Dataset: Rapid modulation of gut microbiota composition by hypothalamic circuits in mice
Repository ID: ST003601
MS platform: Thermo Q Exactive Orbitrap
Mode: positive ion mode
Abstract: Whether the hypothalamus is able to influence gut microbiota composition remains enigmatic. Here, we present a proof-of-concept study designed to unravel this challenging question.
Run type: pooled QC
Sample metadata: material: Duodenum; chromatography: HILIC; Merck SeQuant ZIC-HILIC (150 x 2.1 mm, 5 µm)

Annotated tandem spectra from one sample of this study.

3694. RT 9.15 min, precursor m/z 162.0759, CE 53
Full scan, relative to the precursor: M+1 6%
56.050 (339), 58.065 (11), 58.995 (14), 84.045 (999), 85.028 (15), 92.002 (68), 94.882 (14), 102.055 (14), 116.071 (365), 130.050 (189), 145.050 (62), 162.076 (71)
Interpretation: C6H11NO4, seen as [M+H]+. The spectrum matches Glutamic acid gamma methyl ester, COC(=O)CCC(N)C(=O)O (MSI level 2).
Peak formulas, by exact mass: m/z 56.050 C3H6N+ | m/z 84.045 C4H6NO+ (loss of C2H6O3) | m/z 85.028 C4H5O2+ (loss of C2H7NO2) | m/z 102.055 C4H8NO2+ from *CCC(N)C(=O)O | m/z 116.071 C5H10NO2+ (loss of CH2O2) | m/z 130.050 C5H8NO3+ (loss of CH4O) | m/z 145.050 C6H9O4+ (loss of NH3) | m/z 162.076 C6H12NO4+ precursor

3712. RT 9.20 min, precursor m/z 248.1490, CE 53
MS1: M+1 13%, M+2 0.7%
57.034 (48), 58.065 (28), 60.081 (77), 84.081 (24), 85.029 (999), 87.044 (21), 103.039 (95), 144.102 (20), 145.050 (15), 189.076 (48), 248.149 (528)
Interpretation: [M+H]+ of CAR 4:0;O, C11H21NO5; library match, given at the level the spectrum supports. The places of the oxygens and of any double bond are not determined.
Peak formulas, by exact mass: m/z 60.081 C3H10N+ | m/z 85.029 C4H5O2+ | m/z 103.039 C4H7O3+ | m/z 144.102 C7H14NO2+ | m/z 189.076 C8H13O5+ (loss of C3H9N) | m/z 248.149 C11H22NO5+ precursor

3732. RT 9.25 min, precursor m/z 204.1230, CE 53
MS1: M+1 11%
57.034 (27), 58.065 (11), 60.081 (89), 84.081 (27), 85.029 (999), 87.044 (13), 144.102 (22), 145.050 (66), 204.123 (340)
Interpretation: C9H17NO4, seen as [M+H]+. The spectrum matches Acetylcarnitine, CC(=O)OC(CC(=O)[O-])C[N+](C)(C)C (MSI level 2). Lipid shorthand: CAR 2:0.
Peak formulas, by exact mass: m/z 57.034 C3H5O+ | m/z 58.065 C3H8N+ dimethyliminium | m/z 60.081 C3H10N+ protonated trimethylamine | m/z 84.081 C5H10N+ | m/z 85.029 C4H5O2+ acylcarnitine marker | m/z 144.102 C7H14NO2+ (loss of C2H4O2) | m/z 145.050 C6H9O4+ (loss of C3H9N) | m/z 204.123 C9H18NO4+ precursor

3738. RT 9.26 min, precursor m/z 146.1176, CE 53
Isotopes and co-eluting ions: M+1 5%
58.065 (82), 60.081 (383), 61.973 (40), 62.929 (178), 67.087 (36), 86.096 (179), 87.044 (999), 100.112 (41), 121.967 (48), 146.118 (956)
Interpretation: Ion formula C7H16NO2+; adduct and structure open. Confidence 1.00.
Peak formulas, by exact mass: m/z 58.065 C3H8N+ (loss of C4H8O2) | m/z 60.081 C3H10N+ (loss of C4H6O2) | m/z 86.096 C5H12N+ (loss of C2H4O2) | m/z 87.044 C4H7O2+ (loss of C3H9N) | m/z 100.112 C6H14N+ (loss of CH2O2) | m/z 146.118 C7H16NO2+ precursor

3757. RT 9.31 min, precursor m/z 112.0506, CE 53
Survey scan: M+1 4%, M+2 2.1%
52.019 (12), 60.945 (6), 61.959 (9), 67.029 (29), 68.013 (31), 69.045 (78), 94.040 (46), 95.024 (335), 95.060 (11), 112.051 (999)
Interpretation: Neutral formula C4H5N3O ([M+H]+); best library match Cytosine, SMILES N=c1ccnc(O)[nH]1.
Peak formulas, by exact mass: m/z 67.029 C3H3N2+ (loss of CH3NO) | m/z 68.013 C3H2NO+ (loss of CH4N2) | m/z 69.045 C3H5N2+ (loss of HNCO) | m/z 94.040 C4H4N3+ (loss of H2O) | m/z 95.024 C4H3N2O+ (loss of NH3) | m/z 112.051 C4H6N3O+ precursor

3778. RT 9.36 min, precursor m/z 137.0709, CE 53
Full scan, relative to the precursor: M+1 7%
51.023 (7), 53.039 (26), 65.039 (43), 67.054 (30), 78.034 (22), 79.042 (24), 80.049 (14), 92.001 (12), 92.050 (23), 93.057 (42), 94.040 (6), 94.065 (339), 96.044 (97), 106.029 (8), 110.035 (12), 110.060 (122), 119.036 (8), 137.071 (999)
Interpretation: [M]+ of 1-Methylnicotinamide (C7H9N2O); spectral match. C[n+]1cccc(C(N)=O)c1 Stereochemistry is not determined.
Peak formulas, by exact mass: m/z 51.023 C4H3+ (loss of C3H6N2O) | m/z 53.039 C4H5+ (loss of C3H4N2O) | m/z 65.039 C5H5+ (loss of C2H4N2O) | m/z 67.054 C5H7+ (loss of C2H2N2O) | m/z 78.034 C5H4N+ (loss of C2H5NO) | m/z 80.049 C5H6N+ (loss of C2H3NO) | m/z 92.050 C6H6N+ (loss of CH3NO) | m/z 93.057 C6H7N+• | m/z 94.065 C6H8N+ (loss of HNCO) | m/z 96.044 C5H6NO+ (loss of C2H3N) | m/z 106.029 C6H4NO+ (loss of CH5N) | m/z 110.060 C6H8NO+ (loss of HCN) | m/z 137.071 C7H9N2O+ precursor

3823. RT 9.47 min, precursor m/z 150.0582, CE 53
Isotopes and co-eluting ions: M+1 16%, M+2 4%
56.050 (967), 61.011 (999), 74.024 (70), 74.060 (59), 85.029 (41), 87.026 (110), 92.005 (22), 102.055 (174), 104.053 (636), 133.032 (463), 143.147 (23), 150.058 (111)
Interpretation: Neutral formula C5H11NO2S ([M+H]+); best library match Methionine, SMILES CSCCC(N)C(=O)O.
Peak formulas, by exact mass: m/z 56.050 C3H6N+ (loss of C2H6O2S) | m/z 61.011 C2H5S+ (loss of C3H7NO2) | m/z 74.024 C2H4NO2+ (loss of C3H8S) | m/z 74.060 C3H8NO+ (loss of C2H4OS) | m/z 85.029 C4H5O2+ (loss of CH7NS) | m/z 87.026 C4H7S+ (loss of CH5NO2) | m/z 102.055 C4H8NO2+ (loss of CH4S) | m/z 104.053 C4H10NS+ (loss of CH2O2) | m/z 133.032 C5H9O2S+ (loss of NH3) | m/z 150.058 C5H12NO2S+ precursor

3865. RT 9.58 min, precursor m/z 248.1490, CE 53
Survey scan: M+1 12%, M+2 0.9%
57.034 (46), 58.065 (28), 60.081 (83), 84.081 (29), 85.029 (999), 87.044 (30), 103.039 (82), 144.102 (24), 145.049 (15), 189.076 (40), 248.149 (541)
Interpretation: Lipid CAR 4:0;O (C11H21NO5, [M+H]+), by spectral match. The places of the oxygens and of any double bond are not determined.
Peak formulas, by exact mass: m/z 60.081 C3H10N+ | m/z 85.029 C4H5O2+ | m/z 103.039 C4H7O3+ | m/z 144.102 C7H14NO2+ | m/z 189.076 C8H13O5+ (loss of C3H9N) | m/z 248.149 C11H22NO5+ precursor

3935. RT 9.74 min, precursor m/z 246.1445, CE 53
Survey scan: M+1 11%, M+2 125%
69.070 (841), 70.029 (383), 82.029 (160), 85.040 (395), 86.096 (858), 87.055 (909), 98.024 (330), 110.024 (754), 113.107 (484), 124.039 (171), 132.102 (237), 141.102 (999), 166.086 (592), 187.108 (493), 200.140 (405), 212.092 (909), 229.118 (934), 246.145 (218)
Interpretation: C10H20N3O4+; most likely C10H19N3O4 as [M+H]+. No structure assigned. Confidence 0.99.
Peak formulas, by exact mass: m/z 69.070 C5H9+ | m/z 70.029 C3H4NO+ | m/z 82.029 C4H4NO+ | m/z 85.040 C3H5N2O+ | m/z 86.096 C5H12N+ | m/z 87.055 C3H7N2O+ | m/z 98.024 C4H4NO2+ | m/z 110.024 C5H4NO2+ | m/z 113.107 C6H13N2+ | m/z 124.039 C6H6NO2+ | m/z 132.102 C6H14NO2+ | m/z 141.102 C7H13N2O+ | m/z 166.086 C9H12NO2+ (loss of CH8N2O2) | m/z 187.108 C8H15N2O3+ (loss of C2H5NO) | m/z 200.140 C9H18N3O2+ (loss of CH2O2) | m/z 229.118 C10H17N2O4+ (loss of NH3) | m/z 246.145 C10H20N3O4+ precursor
Chance of each structure for C10H19N3O4 [M+H]+: 18% Asparaginyl-Isoleucine, CCC(C)C(NC(=O)C(N)CC(N)=O)C(=O)O | 4% Asn-Leu, CC(C)CC(NC(=O)C(N)CC(N)=O)C(=O)O | 78% other

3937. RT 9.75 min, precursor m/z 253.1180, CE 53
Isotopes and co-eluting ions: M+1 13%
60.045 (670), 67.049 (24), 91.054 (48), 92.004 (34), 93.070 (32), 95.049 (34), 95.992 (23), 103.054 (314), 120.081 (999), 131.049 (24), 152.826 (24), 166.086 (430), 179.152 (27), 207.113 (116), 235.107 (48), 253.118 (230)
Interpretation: [M+H]+ of C12H16N2O4. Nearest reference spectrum Ser-phe, NC(CO)C(=O)NC(Cc1ccccc1)C(=O)O; the fit is partial, so an isomer is as likely.
Peak formulas, by exact mass: m/z 60.045 C2H6NO+ | m/z 120.081 C8H10N+ | m/z 131.049 C9H7O+ | m/z 166.086 C9H12NO2+ (loss of C3H5NO2) | m/z 207.113 C11H15N2O2+ (loss of CH2O2) | m/z 253.118 C12H17N2O4+ precursor

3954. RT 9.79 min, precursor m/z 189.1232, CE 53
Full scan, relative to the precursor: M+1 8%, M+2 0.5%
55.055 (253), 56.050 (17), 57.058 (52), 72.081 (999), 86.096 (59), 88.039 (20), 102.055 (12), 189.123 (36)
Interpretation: C8H17N2O3+; most likely C8H16N2O3 as [M+H]+. No structure assigned. Confidence 1.00.
Peak formulas, by exact mass: m/z 55.055 C4H7+ | m/z 72.081 C4H10N+ | m/z 86.096 C5H12N+ | m/z 189.123 C8H17N2O3+ precursor
Chance of each structure for C8H16N2O3 [M+H]+: 30% Val-L-Ala, CC(NC(=O)C(N)C(C)C)C(=O)O | 70% other

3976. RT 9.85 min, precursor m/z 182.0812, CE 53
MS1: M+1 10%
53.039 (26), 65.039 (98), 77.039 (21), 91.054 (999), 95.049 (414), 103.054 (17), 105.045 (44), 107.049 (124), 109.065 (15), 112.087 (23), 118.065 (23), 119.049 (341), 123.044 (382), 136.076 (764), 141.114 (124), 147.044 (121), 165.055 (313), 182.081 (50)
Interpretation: Putatively Tyrosine (C9H11NO3, [M+H]+): NC(Cc1ccc(O)cc1)C(=O)O.
Peak formulas, by exact mass: m/z 65.039 C5H5+ | m/z 77.039 C6H5+ phenyl | m/z 91.054 C7H7+ benzyl/tropylium | m/z 95.049 C6H7O+ from *c1ccc(O)cc1 | m/z 103.054 C8H7+ (loss of CH5NO3) | m/z 107.049 C7H7O+ hydroxybenzyl | m/z 109.065 C7H9O+ from *Cc1ccc(O)cc1 | m/z 118.065 C8H8N+ (loss of CH2O2 + H2O) | m/z 119.049 C8H7O+ (loss of CH5NO2) | m/z 123.044 C7H7O2+ (loss of C2H5NO) | m/z 136.076 C8H10NO+ tyrosine immonium | m/z 147.044 C9H7O2+ (loss of H2O + NH3) | m/z 165.055 C9H9O3+ (loss of NH3) | m/z 182.081 C9H12NO3+ precursor

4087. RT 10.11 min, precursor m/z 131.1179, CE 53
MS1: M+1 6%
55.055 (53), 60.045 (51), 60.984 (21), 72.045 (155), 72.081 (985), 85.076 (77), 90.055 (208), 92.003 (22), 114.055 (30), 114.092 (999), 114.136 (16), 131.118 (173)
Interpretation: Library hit: N-acetylputrescine; C6H14N2O; [M+H]+; CC(=O)NCCCCN. No standard was run, so an isomer is possible.
Peak formulas, by exact mass: m/z 55.055 C4H7+ (loss of C2H8N2O) | m/z 60.045 C2H6NO+ (loss of C4H9N) | m/z 72.045 C3H6NO+ (loss of C3H9N) | m/z 72.081 C4H10N+ from *CCCCN | m/z 114.092 C6H12NO+ (loss of NH3) | m/z 131.118 C6H15N2O+ precursor

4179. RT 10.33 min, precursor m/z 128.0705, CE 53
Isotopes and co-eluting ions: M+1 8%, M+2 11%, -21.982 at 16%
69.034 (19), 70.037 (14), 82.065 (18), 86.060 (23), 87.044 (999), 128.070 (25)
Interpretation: Ion formula C6H10NO2+; adduct and structure open. Confidence 1.00.
Peak formulas, by exact mass: m/z 87.044 C4H7O2+ (loss of C2H3N) | m/z 128.070 C6H10NO2+ precursor

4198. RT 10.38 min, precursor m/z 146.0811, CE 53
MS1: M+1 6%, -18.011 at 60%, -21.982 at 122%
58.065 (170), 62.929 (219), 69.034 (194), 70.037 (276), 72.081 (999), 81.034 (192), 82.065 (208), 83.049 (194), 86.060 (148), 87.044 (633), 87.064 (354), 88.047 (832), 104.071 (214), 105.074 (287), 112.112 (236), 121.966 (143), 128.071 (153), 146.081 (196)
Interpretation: Ion formula C6H12NO3+; adduct and structure open. Confidence 0.99.
Peak formulas, by exact mass: m/z 58.065 C3H8N+ (loss of C3H4O3) | m/z 69.034 C4H5O+ (loss of C2H7NO2) | m/z 72.081 C4H10N+ (loss of C2H2O3) | m/z 81.034 C5H5O+ (loss of CH7NO2) | m/z 82.065 C5H8N+ (loss of CH2O2 + H2O) | m/z 83.049 C5H7O+ (loss of CH5NO2) | m/z 86.060 C4H8NO+ (loss of C2H4O2) | m/z 87.044 C4H7O2+ (loss of C2H5NO) | m/z 104.071 C4H10NO2+ (loss of C2H2O) | m/z 128.071 C6H10NO2+ (loss of H2O) | m/z 146.081 C6H12NO3+ precursor

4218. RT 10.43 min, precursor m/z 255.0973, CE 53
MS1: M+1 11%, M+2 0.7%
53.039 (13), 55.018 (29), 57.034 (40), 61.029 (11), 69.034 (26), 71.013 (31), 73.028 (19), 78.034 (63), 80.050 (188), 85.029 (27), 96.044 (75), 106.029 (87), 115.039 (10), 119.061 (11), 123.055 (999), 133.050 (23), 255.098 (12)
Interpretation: C11H15N2O5, seen as [M]+. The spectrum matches Nicotinamide riboside, NC(=O)c1ccc[n+](C2OC(CO)C(O)C2O)c1 (MSI level 2). Regioisomers cannot be ruled out by MS2.
Peak formulas, by exact mass: m/z 55.018 C3H3O+ | m/z 57.034 C3H5O+ | m/z 61.029 C2H5O2+ | m/z 69.034 C4H5O+ | m/z 71.013 C3H3O2+ | m/z 73.028 C3H5O2+ | m/z 78.034 C5H4N+ | m/z 80.050 C5H6N+ | m/z 85.029 C4H5O2+ | m/z 96.044 C5H6NO+ | m/z 106.029 C6H4NO+ | m/z 123.055 C6H7N2O+ | m/z 255.098 C11H15N2O5+ precursor

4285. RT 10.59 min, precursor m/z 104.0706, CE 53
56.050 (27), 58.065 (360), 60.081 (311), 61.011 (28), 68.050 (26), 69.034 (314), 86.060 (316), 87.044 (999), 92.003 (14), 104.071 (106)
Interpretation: C4H9NO2, seen as [M+H]+. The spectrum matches gamma-Aminobutyric acid, NCCCC(=O)O (MSI level 2). The spectrum does not separate it from 3-aminoisobutanoic acid (CC(CN)C(=O)O).
Peak formulas, by exact mass: m/z 60.081 C3H10N+ (loss of CO2) | m/z 68.050 C4H6N+ (loss of 2 H2O) | m/z 69.034 C4H5O+ (loss of H2O + NH3) | m/z 86.060 C4H8NO+ (loss of H2O) | m/z 87.044 C4H7O2+ (loss of NH3) | m/z 104.071 C4H10NO2+ precursor

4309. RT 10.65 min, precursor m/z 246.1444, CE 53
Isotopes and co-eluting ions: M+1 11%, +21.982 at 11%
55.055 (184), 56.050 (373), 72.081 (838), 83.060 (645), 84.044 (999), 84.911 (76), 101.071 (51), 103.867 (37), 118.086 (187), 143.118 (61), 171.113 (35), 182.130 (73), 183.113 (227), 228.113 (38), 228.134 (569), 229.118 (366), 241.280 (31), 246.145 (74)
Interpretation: C10H20N3O4+; most likely C10H19N3O4 as [M+H]+. No structure assigned. Confidence 0.98.
Peak formulas, by exact mass: m/z 55.055 C4H7+ | m/z 56.050 C3H6N+ | m/z 72.081 C4H10N+ | m/z 83.060 C4H7N2+ | m/z 84.044 C4H6NO+ | m/z 101.071 C4H9N2O+ | m/z 118.086 C5H12NO2+ | m/z 143.118 C7H15N2O+ | m/z 182.130 C9H16N3O+ (loss of CH2O2 + H2O) | m/z 183.113 C9H15N2O2+ (loss of CH5NO2) | m/z 228.134 C10H18N3O3+ (loss of H2O) | m/z 229.118 C10H17N2O4+ (loss of NH3) | m/z 246.145 C10H20N3O4+ precursor
Chance of each structure for C10H19N3O4 [M+H]+: 45% Glutaminyl-Valine, CC(C)C(NC(=O)C(N)CCC(N)=O)C(=O)O | 55% other

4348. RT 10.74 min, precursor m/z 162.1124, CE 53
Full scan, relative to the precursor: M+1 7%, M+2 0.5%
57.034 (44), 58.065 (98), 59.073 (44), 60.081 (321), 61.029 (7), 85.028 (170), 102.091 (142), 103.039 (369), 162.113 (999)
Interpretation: Ion formula C7H16NO3+; adduct and structure open. Confidence 1.00.
Peak formulas, by exact mass: m/z 57.034 C3H5O+ | m/z 58.065 C3H8N+ | m/z 60.081 C3H10N+ | m/z 85.028 C4H5O2+ (loss of C3H11NO) | m/z 102.091 C5H12NO+ (loss of C2H4O2) | m/z 103.039 C4H7O3+ (loss of C3H9N) | m/z 162.113 C7H16NO3+ precursor

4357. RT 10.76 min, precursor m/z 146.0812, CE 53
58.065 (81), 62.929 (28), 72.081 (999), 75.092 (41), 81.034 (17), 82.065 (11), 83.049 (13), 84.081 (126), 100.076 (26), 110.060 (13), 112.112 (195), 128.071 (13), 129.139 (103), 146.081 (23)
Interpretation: C6H12NO3+; most likely C6H11NO3 as [M+H]+. No structure assigned. Confidence 0.97.
Peak formulas, by exact mass: m/z 58.065 C3H8N+ (loss of C3H4O3) | m/z 72.081 C4H10N+ (loss of C2H2O3) | m/z 84.081 C5H10N+ (loss of CH2O3) | m/z 146.081 C6H12NO3+ precursor

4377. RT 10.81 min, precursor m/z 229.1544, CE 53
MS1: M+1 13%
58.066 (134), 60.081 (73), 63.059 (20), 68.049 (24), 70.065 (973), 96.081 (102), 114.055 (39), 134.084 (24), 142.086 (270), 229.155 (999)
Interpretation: Ion formula C11H21N2O3+; adduct and structure open. Likely class: Carboxylic acids and derivatives. Confidence 0.99.
Peak formulas, by exact mass: m/z 58.066 C3H8N+ | m/z 60.081 C3H10N+ | m/z 70.065 C4H8N+ | m/z 96.081 C6H10N+ | m/z 114.055 C5H8NO2+ | m/z 142.086 C7H12NO2+ (loss of C4H9NO) | m/z 229.155 C11H21N2O3+ precursor
Chance of each structure for C11H20N2O3 [M]+: 30% Tmap, CC(C(=O)N1CCCC1C(=O)[O-])[N+](C)(C)C | 70% other

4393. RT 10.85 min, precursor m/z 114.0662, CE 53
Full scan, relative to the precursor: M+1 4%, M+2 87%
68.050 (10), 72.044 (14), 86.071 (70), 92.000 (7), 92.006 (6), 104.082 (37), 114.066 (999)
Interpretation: Ion formula C4H8N3O+; adduct and structure open. Confidence 1.00.
Peak formulas, by exact mass: m/z 72.044 C3H6NO+ (loss of CH2N2) | m/z 86.071 C3H8N3+ (loss of CO) | m/z 114.066 C4H8N3O+ precursor
Chance of each structure: 14% Creatinine, Cn1cc(O)nc1N as [M+H]+ | 12% Creatine, CN(CC(=O)O)C(=N)N as [M+H-H2O]+ | 74% other

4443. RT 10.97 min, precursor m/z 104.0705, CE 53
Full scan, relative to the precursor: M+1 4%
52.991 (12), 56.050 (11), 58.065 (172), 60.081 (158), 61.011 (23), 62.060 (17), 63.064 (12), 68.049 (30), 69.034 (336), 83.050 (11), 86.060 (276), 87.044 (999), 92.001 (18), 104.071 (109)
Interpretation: Putatively gamma-Aminobutyric acid (C4H9NO2, [M+H]+): C(N)CCC(=O)O Alternative with the same formula: 3-aminoisobutanoic acid (CC(CN)C(=O)O).
Peak formulas, by exact mass: m/z 60.081 C3H10N+ (loss of CO2) | m/z 68.049 C4H6N+ (loss of 2 H2O) | m/z 69.034 C4H5O+ (loss of H2O + NH3) | m/z 86.060 C4H8NO+ (loss of H2O) | m/z 87.044 C4H7O2+ (loss of NH3) | m/z 104.071 C4H10NO2+ precursor

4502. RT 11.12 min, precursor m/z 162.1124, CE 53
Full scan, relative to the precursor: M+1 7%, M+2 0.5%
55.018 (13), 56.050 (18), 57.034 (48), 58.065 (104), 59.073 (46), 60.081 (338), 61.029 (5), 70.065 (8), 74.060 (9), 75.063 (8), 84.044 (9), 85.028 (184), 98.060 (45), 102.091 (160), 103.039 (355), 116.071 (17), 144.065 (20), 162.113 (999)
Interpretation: Ion formula C7H16NO3+; adduct and structure open. Confidence 1.00.
Peak formulas, by exact mass: m/z 56.050 C3H6N+ | m/z 57.034 C3H5O+ | m/z 58.065 C3H8N+ | m/z 60.081 C3H10N+ | m/z 85.028 C4H5O2+ (loss of C3H11NO) | m/z 98.060 C5H8NO+ (loss of C2H8O2) | m/z 102.091 C5H12NO+ (loss of C2H4O2) | m/z 103.039 C4H7O3+ (loss of C3H9N) | m/z 116.071 C5H10NO2+ (loss of C2H6O) | m/z 162.113 C7H16NO3+ precursor

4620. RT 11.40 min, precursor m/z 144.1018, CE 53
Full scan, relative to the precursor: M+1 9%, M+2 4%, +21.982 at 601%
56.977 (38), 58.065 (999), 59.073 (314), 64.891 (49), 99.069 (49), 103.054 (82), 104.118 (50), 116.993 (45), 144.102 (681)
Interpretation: Ion formula C7H14NO2+; adduct and structure open. Confidence 1.00.
Peak formulas, by exact mass: m/z 58.065 C3H8N+ (loss of C4H6O2) | m/z 144.102 C7H14NO2+ precursor

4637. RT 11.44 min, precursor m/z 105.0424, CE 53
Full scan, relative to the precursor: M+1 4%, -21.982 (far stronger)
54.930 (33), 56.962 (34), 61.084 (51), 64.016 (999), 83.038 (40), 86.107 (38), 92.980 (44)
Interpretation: Ion formula C4H6N2Na+; adduct and structure open. Another ion of the same compound would help confirm this. Confidence 0.98.
Peak formulas, by exact mass: m/z 64.016 C2H3NNa+ (loss of C2H3N)

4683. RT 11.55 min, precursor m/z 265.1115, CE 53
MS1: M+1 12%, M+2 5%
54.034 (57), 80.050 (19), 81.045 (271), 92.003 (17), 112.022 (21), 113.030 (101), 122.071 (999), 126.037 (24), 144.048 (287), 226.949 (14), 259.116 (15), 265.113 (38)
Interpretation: [M]+ of Thiamine (C12H17N4OS); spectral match. Cc1ncc(C[n+]2csc(CCO)c2C)c(=N)[nH]1 Regioisomers cannot be ruled out by MS2.
Peak formulas, by exact mass: m/z 54.034 C3H4N+ | m/z 80.050 C5H6N+ | m/z 81.045 C4H5N2+ | m/z 122.071 C6H8N3+ from *Cc1cnc(C)[nH]c1=N | m/z 126.037 C6H8NS+ | m/z 144.048 C6H10NOS+ | m/z 265.113 C12H17N4OS+ precursor

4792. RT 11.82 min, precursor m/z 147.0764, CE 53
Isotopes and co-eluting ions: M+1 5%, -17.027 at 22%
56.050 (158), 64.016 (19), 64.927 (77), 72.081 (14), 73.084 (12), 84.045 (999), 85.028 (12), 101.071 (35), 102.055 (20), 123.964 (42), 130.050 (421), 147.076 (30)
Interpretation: Glutamine, NC(=O)CCC(N)C(=O)O; C5H10N2O3, [M+H]+. No standard was run. Confidence 0.91.
Peak formulas, by exact mass: m/z 56.050 C3H6N+ (loss of C2H5NO3) | m/z 84.045 C4H6NO+ (loss of CH5NO2) | m/z 130.050 C5H8NO3+ (loss of NH3) | m/z 147.076 C5H11N2O3+ precursor
Chance of each structure for C5H10N2O3 [M+H]+: 91% Glutamine, NC(=O)CCC(N)C(=O)O | 9% other

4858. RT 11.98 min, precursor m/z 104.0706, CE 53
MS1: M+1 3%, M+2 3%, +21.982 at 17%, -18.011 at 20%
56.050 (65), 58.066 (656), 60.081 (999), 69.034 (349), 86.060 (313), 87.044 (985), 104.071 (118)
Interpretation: C4H10NO2+; most likely C4H9NO2 as [M+H]+. No structure assigned. Confidence 0.87.
Peak formulas, by exact mass: m/z 56.050 C3H6N+ (loss of CH4O2) | m/z 58.066 C3H8N+ (loss of CH2O2) | m/z 60.081 C3H10N+ (loss of CO2) | m/z 69.034 C4H5O+ (loss of H2O + NH3) | m/z 86.060 C4H8NO+ (loss of H2O) | m/z 87.044 C4H7O2+ (loss of NH3) | m/z 104.071 C4H10NO2+ precursor
